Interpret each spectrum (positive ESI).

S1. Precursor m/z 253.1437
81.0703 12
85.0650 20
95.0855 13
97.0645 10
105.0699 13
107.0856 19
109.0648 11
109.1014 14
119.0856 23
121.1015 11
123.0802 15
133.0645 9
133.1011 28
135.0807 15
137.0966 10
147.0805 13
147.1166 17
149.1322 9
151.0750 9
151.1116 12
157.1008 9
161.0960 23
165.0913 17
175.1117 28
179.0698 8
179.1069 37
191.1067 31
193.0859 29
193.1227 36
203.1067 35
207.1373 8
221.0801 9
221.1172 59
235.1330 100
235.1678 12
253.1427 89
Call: C14H21O4+; most likely C14H20O4 as [M+H]+. No structure assigned. Confidence 0.75. Observed at 8.4 min.
Assigned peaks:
  81.0703 C6H9+
  85.0650 C5H9O+
  95.0855 C7H11+
  97.0645 C6H9O+
  105.0699 C8H9+
  107.0856 C8H11+
  109.0648 C7H9O+
  109.1014 C8H13+
  119.0856 C9H11+
  121.1015 C9H13+
  123.0802 C8H11O+
  133.0645 C9H9O+
  133.1011 C10H13+
  135.0807 C9H11O+
  137.0966 C9H13O+
  147.0805 C10H11O+
  147.1166 C11H15+
  149.1322 C11H17+
  151.0750 C9H11O2+
  151.1116 C10H15O+
  157.1008 C12H13+ loss of C2H8O4
  161.0960 C11H13O+ loss of C3H8O3
  165.0913 C10H13O2+ loss of C4H8O2
  175.1117 C12H15O+ loss of C2H6O3
  179.0698 C10H11O3+ loss of C4H10O
  179.1069 C11H15O2+ loss of C3H6O2
  191.1067 C12H15O2+ loss of C2H6O2
  193.0859 C11H13O3+ loss of C3H8O
  193.1227 C12H17O2+ loss of C2H4O2
  203.1067 C13H15O2+ loss of CH6O2
  207.1373 C13H19O2+ loss of CH2O2
  221.1172 C13H17O3+ loss of CH4O
  235.1330 C14H19O3+ loss of H2O
  253.1427 precursor

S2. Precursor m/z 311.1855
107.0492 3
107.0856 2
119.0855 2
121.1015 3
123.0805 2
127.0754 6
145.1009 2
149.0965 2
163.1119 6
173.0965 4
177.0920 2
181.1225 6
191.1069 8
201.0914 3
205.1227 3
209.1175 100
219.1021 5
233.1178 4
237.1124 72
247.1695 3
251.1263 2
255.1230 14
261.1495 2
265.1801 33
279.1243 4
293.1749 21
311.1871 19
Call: The ion is C17H27O5+. Confidence 0.94. Observed at 8.4 min.
Assigned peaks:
  127.0754 C7H11O2+
  163.1119 C11H15O+
  181.1225 C11H17O2+
  191.1069 C12H15O2+
  209.1175 C12H17O3+
  237.1124 C13H17O4+ loss of C4H10O
  255.1230 C13H19O5+ loss of C4H8
  265.1801 C16H25O3+ loss of CH2O2
  293.1749 C17H25O4+ loss of H2O
  311.1871 precursor

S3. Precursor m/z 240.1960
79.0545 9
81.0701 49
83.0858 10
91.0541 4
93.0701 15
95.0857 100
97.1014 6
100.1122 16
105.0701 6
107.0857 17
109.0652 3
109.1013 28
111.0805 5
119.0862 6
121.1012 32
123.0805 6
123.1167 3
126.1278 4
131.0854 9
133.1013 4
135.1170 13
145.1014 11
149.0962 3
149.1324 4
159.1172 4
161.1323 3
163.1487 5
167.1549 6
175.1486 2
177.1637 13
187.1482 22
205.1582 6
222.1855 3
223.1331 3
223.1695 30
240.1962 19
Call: The ion is C14H26NO2+. Confidence 0.99. Observed at 8.4 min.
Assigned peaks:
  79.0545 C6H7+
  81.0701 C6H9+
  83.0858 C6H11+
  93.0701 C7H9+
  95.0857 C7H11+
  97.1014 C7H13+
  105.0701 C8H9+
  107.0857 C8H11+
  109.1013 C8H13+
  111.0805 C7H11O+
  119.0862 C9H11+
  121.1012 C9H13+
  123.0805 C8H11O+
  131.0854 C10H11+
  135.1170 C10H15+
  145.1014 C11H13+ loss of C3H13NO2
  149.1324 C11H17+ loss of C3H9NO2
  163.1487 C12H19+ loss of C2H7NO2
  177.1637 C13H21+ loss of CH5NO2
  187.1482 C14H19+ loss of 2 H2O + NH3
  205.1582 C14H21O+ loss of H2O + NH3
  223.1695 C14H23O2+ loss of NH3
  240.1962 precursor

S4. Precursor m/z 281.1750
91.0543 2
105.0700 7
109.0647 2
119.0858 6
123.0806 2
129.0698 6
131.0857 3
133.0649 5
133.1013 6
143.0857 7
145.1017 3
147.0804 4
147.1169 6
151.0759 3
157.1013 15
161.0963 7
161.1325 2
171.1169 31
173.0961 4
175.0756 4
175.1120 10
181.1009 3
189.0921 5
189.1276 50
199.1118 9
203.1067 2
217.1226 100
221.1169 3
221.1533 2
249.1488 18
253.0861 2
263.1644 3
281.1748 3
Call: The ion is C16H25O4+. Confidence 1.00. Observed at 8.4 min.
Assigned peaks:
  105.0700 C8H9+
  119.0858 C9H11+
  129.0698 C10H9+
  133.0649 C9H9O+
  133.1013 C10H13+
  143.0857 C11H11+
  147.1169 C11H15+
  161.0963 C11H13O+
  171.1169 C13H15+
  175.1120 C12H15O+
  189.1276 C13H17O+ loss of C3H8O3
  199.1118 C14H15O+ loss of C2H10O3
  217.1226 C14H17O2+ loss of C2H8O2
  249.1488 C15H21O3+ loss of CH4O
  281.1748 precursor

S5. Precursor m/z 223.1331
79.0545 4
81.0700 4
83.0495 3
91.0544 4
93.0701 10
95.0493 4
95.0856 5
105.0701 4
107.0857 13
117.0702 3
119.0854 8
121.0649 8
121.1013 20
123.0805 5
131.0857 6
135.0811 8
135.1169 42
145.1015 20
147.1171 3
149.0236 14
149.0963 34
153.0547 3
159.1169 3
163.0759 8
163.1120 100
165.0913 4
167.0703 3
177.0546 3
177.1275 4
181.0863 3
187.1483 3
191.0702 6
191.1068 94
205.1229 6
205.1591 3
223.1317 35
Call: The ion is C13H19O3+. Confidence 1.00. Observed at 8.4 min.
Assigned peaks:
  93.0701 C7H9+
  95.0856 C7H11+
  107.0857 C8H11+
  119.0854 C9H11+
  121.0649 C8H9O+
  121.1013 C9H13+
  123.0805 C8H11O+
  131.0857 C10H11+ loss of C3H8O3
  135.0811 C9H11O+ loss of C4H8O2
  135.1169 C10H15+ loss of C3H4O3
  145.1015 C11H13+ loss of C2H6O3
  149.0963 C10H13O+ loss of C3H6O2
  163.0759 C10H11O2+ loss of C3H8O
  163.1120 C11H15O+ loss of C2H4O2
  191.1068 C12H15O2+ loss of CH4O
  205.1229 C13H17O2+ loss of H2O
  223.1317 precursor

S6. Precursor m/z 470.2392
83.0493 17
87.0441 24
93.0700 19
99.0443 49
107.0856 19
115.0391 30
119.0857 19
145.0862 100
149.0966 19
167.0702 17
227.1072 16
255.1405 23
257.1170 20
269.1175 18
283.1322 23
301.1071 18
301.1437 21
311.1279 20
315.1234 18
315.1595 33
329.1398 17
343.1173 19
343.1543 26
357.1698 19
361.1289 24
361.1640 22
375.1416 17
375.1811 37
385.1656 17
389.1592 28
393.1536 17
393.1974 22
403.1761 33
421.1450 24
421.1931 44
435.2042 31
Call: C23H36NO9+; most likely C23H32O9 as [M+NH4]+. No structure assigned. Confidence 0.96. Observed at 8.4 min.
Assigned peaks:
  83.0493 C5H7O+
  87.0441 C4H7O2+
  93.0700 C7H9+
  99.0443 C5H7O2+
  107.0856 C8H11+
  115.0391 C5H7O3+
  119.0857 C9H11+
  145.0862 C7H13O3+
  149.0966 C10H13O+
  167.0702 C9H11O3+
  227.1072 C15H15O2+
  257.1170 C16H17O3+
  343.1543 C20H23O5+
  357.1698 C21H25O5+
  361.1640 C20H25O6+
  375.1811 C21H27O6+ loss of C2H9NO3
  385.1656 C22H25O6+ loss of CH11NO3
  389.1592 C21H25O7+ loss of C2H11NO2
  403.1761 C22H27O7+ loss of CH9NO2

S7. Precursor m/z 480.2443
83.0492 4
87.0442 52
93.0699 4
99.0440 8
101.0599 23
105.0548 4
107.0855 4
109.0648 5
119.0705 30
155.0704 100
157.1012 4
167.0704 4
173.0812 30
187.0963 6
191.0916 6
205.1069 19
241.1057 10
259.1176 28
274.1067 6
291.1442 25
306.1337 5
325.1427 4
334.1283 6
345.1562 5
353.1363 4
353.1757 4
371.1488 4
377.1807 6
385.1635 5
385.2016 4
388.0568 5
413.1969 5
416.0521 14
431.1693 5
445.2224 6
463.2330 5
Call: C21H38NO11+; most likely C21H34O11 as [M+NH4]+. No structure assigned. Confidence 0.93. Observed at 8.4 min.
Assigned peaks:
  87.0442 C4H7O2+
  93.0699 C7H9+
  99.0440 C5H7O2+
  101.0599 C5H9O2+
  105.0548 C4H9O3+
  109.0648 C7H9O+
  119.0705 C5H11O3+
  155.0704 C8H11O3+
  173.0812 C8H13O4+
  187.0963 C9H15O4+
  191.0916 C8H15O5+
  205.1069 C9H17O5+
  259.1176 C12H19O6+
  291.1442 C13H23O7+
  377.1807 C17H29O9+

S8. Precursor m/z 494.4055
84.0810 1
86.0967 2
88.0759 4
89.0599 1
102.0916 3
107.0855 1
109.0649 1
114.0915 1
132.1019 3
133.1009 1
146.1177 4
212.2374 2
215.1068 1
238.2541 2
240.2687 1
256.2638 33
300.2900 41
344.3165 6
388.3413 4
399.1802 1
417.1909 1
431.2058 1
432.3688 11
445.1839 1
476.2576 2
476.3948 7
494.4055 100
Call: C26H56NO7+; most likely C26H55NO7 as [M+H]+. No structure assigned. Confidence 0.83. Observed at 8.5 min.
Assigned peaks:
  88.0759 C4H10NO+
  102.0916 C5H12NO+
  132.1019 C6H14NO2+
  146.1177 C7H16NO2+
  212.2374 C14H30N+
  256.2638 C16H34NO+
  300.2900 C18H38NO2+
  344.3165 C20H42NO3+
  432.3688 C24H50NO5+ loss of C2H6O2
  476.3948 C26H54NO6+ loss of H2O
  494.4055 precursor
Possible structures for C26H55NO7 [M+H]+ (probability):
  CCCCCCCCCCCCN(CCOCCO)CCOCCOCCOCCOCCO (in silico) (0.09)
  CCCCCCCCCCCCN(CCOCCOCCO)CCOCCOCCOCCO (in silico) (0.05)
  CCCCCCCCCCCCN(CCO)CCOCCOCCOCCOCCOCCO (in silico) (0.03)
  not listed (0.83)

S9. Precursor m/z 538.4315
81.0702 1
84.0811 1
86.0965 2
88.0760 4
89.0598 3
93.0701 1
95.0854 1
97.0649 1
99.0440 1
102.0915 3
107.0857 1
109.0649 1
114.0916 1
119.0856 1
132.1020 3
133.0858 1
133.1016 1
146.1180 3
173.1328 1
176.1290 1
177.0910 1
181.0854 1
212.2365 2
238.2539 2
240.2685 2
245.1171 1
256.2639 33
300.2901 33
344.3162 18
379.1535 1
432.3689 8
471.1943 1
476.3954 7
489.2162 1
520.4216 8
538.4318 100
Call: Best ion formula, uncertain: C28H60NO8+. Confidence 0.69. Observed at 8.5 min.
Assigned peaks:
  86.0965 C5H12N+
  88.0760 C4H10NO+
  102.0915 C5H12NO+
  114.0916 C6H12NO+
  132.1020 C6H14NO2+
  146.1180 C7H16NO2+
  238.2539 C16H32N+
  240.2685 C16H34N+
  256.2639 C16H34NO+
  300.2901 C18H38NO2+
  344.3162 C20H42NO3+
  432.3689 C24H50NO5+
  476.3954 C26H54NO6+ loss of C2H6O2
  520.4216 C28H58NO7+ loss of H2O
  538.4318 precursor
Possible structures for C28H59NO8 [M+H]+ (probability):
  CCCCCCCCCCCCN(CCOCCOCCOCCO)CCOCCOCCOCCO (0.20)
  CCCCCCCCCCCCN(CCOCCO)CCOCCOCCOCCOCCOCCO (in silico) (0.06)
  not listed (0.74)

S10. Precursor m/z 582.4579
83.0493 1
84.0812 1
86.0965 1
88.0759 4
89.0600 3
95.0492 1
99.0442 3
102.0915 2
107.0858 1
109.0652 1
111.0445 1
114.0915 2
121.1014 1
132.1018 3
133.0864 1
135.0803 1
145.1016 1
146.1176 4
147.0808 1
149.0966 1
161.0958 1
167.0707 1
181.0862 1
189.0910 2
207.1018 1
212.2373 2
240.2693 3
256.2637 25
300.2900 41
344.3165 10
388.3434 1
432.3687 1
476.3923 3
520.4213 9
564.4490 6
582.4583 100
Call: Formula C30H63NO9 ([M+H]+), rings plus double bonds: 0. No structure assigned. Observed at 8.5 min.
Assigned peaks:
  88.0759 C4H10NO+
  89.0600 C4H9O2+
  99.0442 C5H7O2+
  102.0915 C5H12NO+
  132.1018 C6H14NO2+
  146.1176 C7H16NO2+
  212.2373 C14H30N+
  240.2693 C16H34N+
  256.2637 C16H34NO+
  300.2900 C18H38NO2+
  344.3165 C20H42NO3+
  520.4213 C28H58NO7+ loss of C2H6O2
  564.4490 C30H62NO8+ loss of H2O
  582.4583 precursor

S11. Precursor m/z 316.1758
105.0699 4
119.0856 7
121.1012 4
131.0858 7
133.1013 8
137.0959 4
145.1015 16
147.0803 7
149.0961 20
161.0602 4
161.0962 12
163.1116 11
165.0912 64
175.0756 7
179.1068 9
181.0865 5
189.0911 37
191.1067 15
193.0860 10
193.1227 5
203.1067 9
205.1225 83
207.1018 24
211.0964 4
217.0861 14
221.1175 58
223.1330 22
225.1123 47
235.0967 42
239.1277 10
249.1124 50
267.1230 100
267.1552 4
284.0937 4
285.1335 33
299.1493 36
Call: C15H26NO6+; most likely C15H22O6 as [M+NH4]+. No structure assigned. Confidence 0.99. Observed at 8.5 min.
Assigned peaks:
  105.0699 C8H9+
  119.0856 C9H11+
  131.0858 C10H11+
  133.1013 C10H13+
  137.0959 C9H13O+
  145.1015 C11H13+
  147.0803 C10H11O+
  149.0961 C10H13O+
  161.0962 C11H13O+
  163.1116 C11H15O+
  165.0912 C10H13O2+
  179.1068 C11H15O2+
  181.0865 C10H13O3+
  189.0911 C12H13O2+
  191.1067 C12H15O2+
  193.1227 C12H17O2+
  203.1067 C13H15O2+
  205.1225 C13H17O2+
  207.1018 C12H15O3+
  217.0861 C13H13O3+ loss of C2H13NO3
  221.1175 C13H17O3+ loss of C2H9NO3
  223.1330 C13H19O3+ loss of C2H7NO3
  225.1123 C12H17O4+ loss of C3H9NO2
  235.0967 C13H15O4+ loss of C2H11NO2
  239.1277 C13H19O4+ loss of C2H7NO2
  249.1124 C14H17O4+ loss of CH9NO2
  267.1230 C14H19O5+ loss of CH7NO
  285.1335 C14H21O6+ loss of CH5N
  299.1493 C15H23O6+ loss of NH3

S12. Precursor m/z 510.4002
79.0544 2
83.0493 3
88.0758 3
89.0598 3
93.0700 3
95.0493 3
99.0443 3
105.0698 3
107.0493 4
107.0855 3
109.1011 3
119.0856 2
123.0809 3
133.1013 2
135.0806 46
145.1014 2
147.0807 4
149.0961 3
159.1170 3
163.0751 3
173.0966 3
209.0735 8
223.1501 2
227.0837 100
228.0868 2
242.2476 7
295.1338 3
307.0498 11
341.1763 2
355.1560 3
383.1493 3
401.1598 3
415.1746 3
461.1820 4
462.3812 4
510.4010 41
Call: Not annotated. Observed at 8.5 min.

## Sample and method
Source given for the study: Ocean Environmental Samples
Acquired on: Q Exactive
Sample metadata: setting: ocean, CCE P2107 cruise; method: Q Exactive
Project: 220420 CCEP2107JA EnvMetabOrbi
